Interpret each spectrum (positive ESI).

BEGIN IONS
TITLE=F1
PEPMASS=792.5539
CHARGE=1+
792.5538 47 C45H79NO8P+ precursor
734.5909 3
734.5579 4
651.5339 46
391.2862 27 C24H39O4+
279.1589 8 C16H23O4+
167.0337 9 C8H7O4+
149.0231 100 C8H5O3+
END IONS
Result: Fragments are those of a phosphatidylethanolamine. Mass fits PE 40:6, C45H78NO8P, as [M+H]+. Sum composition; the individual chains are not resolved. Retention 8.6 min.

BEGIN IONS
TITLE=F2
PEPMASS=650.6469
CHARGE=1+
650.6441 30 C42H84NO3+ precursor
647.5591 51
647.4551 11
642.5993 3
632.6345 100 C42H82NO2+ (H2O lost)
614.6232 9 C42H80NO+ (2 H2O lost)
612.5985 3
607.5674 39
449.3394 2
341.3045 4
282.2791 6 C18H36NO+
264.2680 40 C18H34N+
252.2666 4
END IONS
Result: ceramide; Cer 18:1;O2/24:0; C42H83NO3; [M+H]+. Retention 8.9 min.

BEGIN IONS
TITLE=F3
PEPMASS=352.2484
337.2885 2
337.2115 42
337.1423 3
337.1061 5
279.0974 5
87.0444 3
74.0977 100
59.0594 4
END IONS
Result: Unknown. Retention 9.0 min.

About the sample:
Source: Mus musculus
This injection: material: retinal tissue; time: 1 year old; genotype: Abca1/Abcg1 double knockout, rod specific
Study: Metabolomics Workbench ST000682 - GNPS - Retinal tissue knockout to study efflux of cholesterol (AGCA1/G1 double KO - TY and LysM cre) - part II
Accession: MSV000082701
